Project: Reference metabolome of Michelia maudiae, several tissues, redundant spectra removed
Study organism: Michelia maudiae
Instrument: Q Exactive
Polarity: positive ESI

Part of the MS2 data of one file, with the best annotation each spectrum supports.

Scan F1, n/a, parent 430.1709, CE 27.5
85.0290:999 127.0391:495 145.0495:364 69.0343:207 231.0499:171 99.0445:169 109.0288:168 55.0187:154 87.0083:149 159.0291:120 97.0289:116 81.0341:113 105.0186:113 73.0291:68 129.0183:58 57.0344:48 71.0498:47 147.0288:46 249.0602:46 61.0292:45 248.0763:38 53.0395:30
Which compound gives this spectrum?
C19H28NO10+; most likely C19H24O10 as [M+NH4]+. No structure assigned. Estimated probability 0.96.
Structure candidates for C19H24O10 [M+NH4]+, most likely first: C=CCc1ccc(OC2OC(COC(=O)CC(=O)O)C(O)C(O)C2O)c(OC)c1, p=0.26 | none of these, p=0.74
Fragment ions: 55.0187 C3H3O+ | 57.0344 C3H5O+ | 61.0292 C2H5O2+ | 69.0343 C4H5O+ | 71.0498 C4H7O+ | 73.0291 C3H5O2+ | 81.0341 C5H5O+ | 85.0290 C4H5O2+ | 87.0083 C3H3O3+ | 97.0289 C5H5O2+ | 99.0445 C5H7O2+ | 105.0186 C3H5O4+ | 109.0288 C6H5O2+ | 127.0391 C6H7O3+ | 129.0183 C5H5O4+ | 145.0495 C6H9O4+ | 147.0288 C5H7O5+ | 159.0291 C6H7O5+ | 231.0499 C9H11O7+ (C10H17NO3 lost) | 249.0602 C9H13O8+ (C10H15NO2 lost)

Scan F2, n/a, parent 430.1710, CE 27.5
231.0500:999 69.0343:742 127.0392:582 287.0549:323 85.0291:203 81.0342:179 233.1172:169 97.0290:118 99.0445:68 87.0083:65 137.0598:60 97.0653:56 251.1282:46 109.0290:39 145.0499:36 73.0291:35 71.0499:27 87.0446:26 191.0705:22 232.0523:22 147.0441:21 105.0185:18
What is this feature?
C19H28NO10+; most likely C19H24O10 as [M+NH4]+. No structure assigned. Estimated probability 0.94.
Structure candidates for C19H24O10 [M+NH4]+, most likely first: C=CCc1ccc(OC2OC(COC(=O)CC(=O)O)C(O)C(O)C2O)c(OC)c1, p=0.47 | none of these, p=0.53
Fragment ions: 69.0343 C4H5O+ | 81.0342 C5H5O+ | 85.0291 C4H5O2+ | 87.0083 C3H3O3+ | 97.0290 C5H5O2+ | 97.0653 C6H9O+ | 99.0445 C5H7O2+ | 127.0392 C6H7O3+ | 137.0598 C8H9O2+ | 231.0500 C9H11O7+ (C10H17NO3 lost) | 233.1172 C14H17O3+ (C5H11NO7 lost) | 251.1282 C14H19O4+ (C5H9NO6 lost)

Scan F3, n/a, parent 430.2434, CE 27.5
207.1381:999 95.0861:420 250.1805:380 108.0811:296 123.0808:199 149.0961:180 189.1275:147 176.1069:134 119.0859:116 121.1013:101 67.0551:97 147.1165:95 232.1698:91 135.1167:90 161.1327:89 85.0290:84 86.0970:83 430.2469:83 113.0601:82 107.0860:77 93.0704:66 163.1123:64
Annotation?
Ion formula C21H36NO8+; adduct and structure open. Estimated probability 0.90.
Fragment ions: 67.0551 C5H7+ | 85.0290 C4H5O2+ | 86.0970 C5H12N+ | 93.0704 C7H9+ | 95.0861 C7H11+ | 107.0860 C8H11+ | 108.0811 C7H10N+ | 113.0601 C6H9O2+ | 119.0859 C9H11+ | 121.1013 C9H13+ | 123.0808 C8H11O+ | 135.1167 C10H15+ | 147.1165 C11H15+ | 149.0961 C10H13O+ | 161.1327 C12H17+ | 163.1123 C11H15O+ | 176.1069 C11H14NO+ | 189.1275 C13H17O+ | 207.1381 C13H19O2+ | 232.1698 C15H22NO+ (C6H14O7 lost) | 250.1805 C15H24NO2+ (C6H12O6 lost) | 430.2469 C21H36NO8+ precursor

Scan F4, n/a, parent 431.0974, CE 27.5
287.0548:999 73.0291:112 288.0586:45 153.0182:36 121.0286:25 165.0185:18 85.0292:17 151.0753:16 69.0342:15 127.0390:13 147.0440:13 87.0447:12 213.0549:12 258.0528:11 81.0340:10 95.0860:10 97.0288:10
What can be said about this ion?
Ion formula C21H19O10+; adduct and structure open. Class: Flavonoids. Estimated probability 1.00.
Fragment ions: 73.0291 C3H5O2+ | 287.0548 C15H11O6+ (C6H8O4 lost)

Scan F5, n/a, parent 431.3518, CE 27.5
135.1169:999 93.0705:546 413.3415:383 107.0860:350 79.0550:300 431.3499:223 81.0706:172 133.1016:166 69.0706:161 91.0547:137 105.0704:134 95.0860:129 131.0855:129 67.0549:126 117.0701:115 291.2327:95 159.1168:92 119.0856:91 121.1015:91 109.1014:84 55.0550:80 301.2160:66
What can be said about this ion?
Ion formula C28H47O3+; adduct and structure open. Estimated probability 0.92.
Fragment ions: 55.0550 C4H7+ | 67.0549 C5H7+ | 69.0706 C5H9+ | 79.0550 C6H7+ | 81.0706 C6H9+ | 91.0547 C7H7+ | 93.0705 C7H9+ | 95.0860 C7H11+ | 105.0704 C8H9+ | 107.0860 C8H11+ | 109.1014 C8H13+ | 117.0701 C9H9+ | 119.0856 C9H11+ | 121.1015 C9H13+ | 131.0855 C10H11+ | 133.1016 C10H13+ | 135.1169 C10H15+ | 159.1168 C12H15+ | 291.2327 C19H31O2+ (C9H16O lost) | 301.2160 C20H29O2+ (C8H18O lost) | 413.3415 C28H45O2+ (H2O lost) | 431.3499 C28H47O3+ precursor
